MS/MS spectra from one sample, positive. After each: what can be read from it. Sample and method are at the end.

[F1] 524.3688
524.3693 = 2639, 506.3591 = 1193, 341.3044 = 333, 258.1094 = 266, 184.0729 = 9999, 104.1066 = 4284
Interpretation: LPC 18:0, C26H54NO7P, [M+H]+; lysophosphatidylcholine by its class-specific fragments. Branching and the place of the chain on the backbone are not determined. Observed at 9.4 min.

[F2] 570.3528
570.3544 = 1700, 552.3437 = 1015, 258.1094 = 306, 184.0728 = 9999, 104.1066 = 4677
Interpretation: Level 3: LPC 22:5 | C30H52NO7P | [M+H]+. Double-bond position and branching are not determined. Observed at 6.9 min.

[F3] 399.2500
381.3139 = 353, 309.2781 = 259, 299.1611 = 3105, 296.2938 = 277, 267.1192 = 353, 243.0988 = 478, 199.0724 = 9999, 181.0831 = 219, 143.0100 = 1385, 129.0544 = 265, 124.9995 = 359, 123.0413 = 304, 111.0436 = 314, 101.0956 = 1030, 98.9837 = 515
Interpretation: Level 3: C18H39O7P | [M+H]+ | Tri(butoxyethyl)phosphate or isomer | C(C)CCOCCOP(=O)(OCCOCCCC)OCCOCCCC. Belongs to Organic acids and derivatives > Organic phosphoric acids and derivatives. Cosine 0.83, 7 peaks. Observed at 8.8 min.

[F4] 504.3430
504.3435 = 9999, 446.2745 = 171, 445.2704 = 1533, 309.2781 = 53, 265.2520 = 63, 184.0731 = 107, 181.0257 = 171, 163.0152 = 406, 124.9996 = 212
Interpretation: The ion is C26H51NO6P+. Likely class: Glycerophospholipids. Estimated probability 0.98. Observed at 7.8 min.

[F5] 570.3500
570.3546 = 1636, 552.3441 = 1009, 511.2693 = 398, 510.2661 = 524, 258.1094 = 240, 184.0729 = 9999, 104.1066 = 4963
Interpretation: Lipid: LPC 22:5 (C30H52NO7P, [M+H]+). Observed at 7.3 min.

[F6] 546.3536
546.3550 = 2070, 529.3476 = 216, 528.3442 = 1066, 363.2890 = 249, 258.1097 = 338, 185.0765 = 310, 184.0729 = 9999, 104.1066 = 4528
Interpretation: [M+H]+ of LPC 20:3, C28H52NO7P (rule-based lipid annotation). Observed at 7.2 min.

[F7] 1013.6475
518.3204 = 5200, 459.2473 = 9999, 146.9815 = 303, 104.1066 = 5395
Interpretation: The ion is C48H100N2NaO14P2+. Likely class: Glycerophospholipids. Estimated probability 0.99. Observed at 7.6 min.

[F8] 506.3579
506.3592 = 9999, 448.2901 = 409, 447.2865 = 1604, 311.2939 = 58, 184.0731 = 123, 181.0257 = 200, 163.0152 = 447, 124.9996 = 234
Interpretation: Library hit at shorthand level: LPC O-18:2 | C26H52NO6P | [M+H]+. Double-bond position and branching are not determined. Class: ether lysophosphatidylcholine. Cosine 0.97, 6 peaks. Observed at 9.2 min.

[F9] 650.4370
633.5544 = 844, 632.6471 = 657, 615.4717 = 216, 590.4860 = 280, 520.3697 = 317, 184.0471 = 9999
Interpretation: Unknown. Observed at 9.0 min.

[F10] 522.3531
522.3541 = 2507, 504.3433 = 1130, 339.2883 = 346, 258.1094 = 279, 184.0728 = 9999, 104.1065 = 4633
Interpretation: [M+H]+ of LPC 18:1, C26H52NO7P (rule-based lipid annotation). Observed at 7.9 min.

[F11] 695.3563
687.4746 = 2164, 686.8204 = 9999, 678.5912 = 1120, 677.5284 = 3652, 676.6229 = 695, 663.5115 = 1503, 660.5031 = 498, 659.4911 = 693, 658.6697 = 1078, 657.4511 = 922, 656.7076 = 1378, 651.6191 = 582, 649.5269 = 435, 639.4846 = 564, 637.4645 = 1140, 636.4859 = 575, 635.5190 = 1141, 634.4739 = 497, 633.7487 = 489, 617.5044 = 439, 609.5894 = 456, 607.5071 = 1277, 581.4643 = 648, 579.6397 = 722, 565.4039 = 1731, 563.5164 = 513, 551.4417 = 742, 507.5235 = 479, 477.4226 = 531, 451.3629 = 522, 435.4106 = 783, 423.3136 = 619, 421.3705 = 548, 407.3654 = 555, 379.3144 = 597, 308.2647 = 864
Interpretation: Unassigned. Observed at 7.9 min.

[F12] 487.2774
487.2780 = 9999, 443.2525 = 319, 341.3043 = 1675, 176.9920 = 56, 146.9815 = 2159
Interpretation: C23H45NaO7P+; most likely C23H45O7P as [M+Na]+. No structure assigned. Likely class: Glycerophospholipids. Estimated probability 0.90. Observed at 9.2 min.
Possible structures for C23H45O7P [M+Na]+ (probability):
  19% CCCCCCCCCCCCCCCCCC(=O)OCC(O)COP1(=O)OCCO1 (in silico)
  81% other

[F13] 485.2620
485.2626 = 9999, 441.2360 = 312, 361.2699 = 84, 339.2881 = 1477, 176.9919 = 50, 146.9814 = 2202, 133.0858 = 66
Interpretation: C23H43NaO7P+; most likely C23H43O7P as [M+Na]+. No structure assigned. Likely class: Glycerophospholipids. Estimated probability 0.95. Observed at 7.9 min.
Possible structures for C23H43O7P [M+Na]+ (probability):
  17% CCCCCCCCC=CCCCCCCCC(=O)OCC(O)COP1(=O)OCCO1 (in silico)
  3% C=COP(=O)(O)OCC(O)COC(=O)CCCCCCCC=CCCCCCCCC (in silico)
  80% other

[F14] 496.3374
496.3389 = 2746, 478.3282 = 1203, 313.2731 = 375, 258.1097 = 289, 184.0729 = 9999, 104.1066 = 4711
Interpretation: Fragments are those of a lysophosphatidylcholine. Mass fits LPC 16:0, C24H50NO7P, as [M+H]+. Branching and the place of the chain on the backbone are not determined. Observed at 7.7 min.

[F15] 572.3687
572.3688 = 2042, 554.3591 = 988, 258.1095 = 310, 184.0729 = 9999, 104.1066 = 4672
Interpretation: Fragments are those of a lysophosphatidylcholine. Mass fits LPC 22:4, C30H54NO7P, as [M+H]+. Observed at 7.7 min.

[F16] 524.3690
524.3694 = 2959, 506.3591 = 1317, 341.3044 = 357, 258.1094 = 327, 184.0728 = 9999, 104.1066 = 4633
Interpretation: LPC 18:0, C26H54NO7P, [M+H]+; lysophosphatidylcholine by its class-specific fragments. The spectrum gives chain length, not branching or attachment site. Observed at 9.1 min.

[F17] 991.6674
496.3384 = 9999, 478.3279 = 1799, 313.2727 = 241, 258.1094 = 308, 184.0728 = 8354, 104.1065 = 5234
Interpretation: The ion is C48H101N2O14P2+. Likely class: Glycerophospholipids. Estimated probability 0.99. Observed at 7.7 min.

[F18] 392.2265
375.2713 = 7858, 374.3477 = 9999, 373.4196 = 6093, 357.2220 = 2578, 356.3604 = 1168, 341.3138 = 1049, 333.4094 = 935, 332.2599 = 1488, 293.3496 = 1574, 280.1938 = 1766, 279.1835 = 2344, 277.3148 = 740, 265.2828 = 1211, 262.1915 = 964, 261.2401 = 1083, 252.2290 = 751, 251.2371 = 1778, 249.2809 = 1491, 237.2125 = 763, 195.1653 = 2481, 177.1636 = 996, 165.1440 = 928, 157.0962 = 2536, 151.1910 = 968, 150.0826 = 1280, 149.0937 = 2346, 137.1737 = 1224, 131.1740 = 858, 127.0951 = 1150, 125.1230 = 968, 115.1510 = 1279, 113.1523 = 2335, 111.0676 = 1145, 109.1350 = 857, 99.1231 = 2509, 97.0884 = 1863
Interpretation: No confident match or formula. Observed at 8.8 min.

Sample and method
Source: Homo sapiens
Acquired on: LTQ Velos ETD
Sample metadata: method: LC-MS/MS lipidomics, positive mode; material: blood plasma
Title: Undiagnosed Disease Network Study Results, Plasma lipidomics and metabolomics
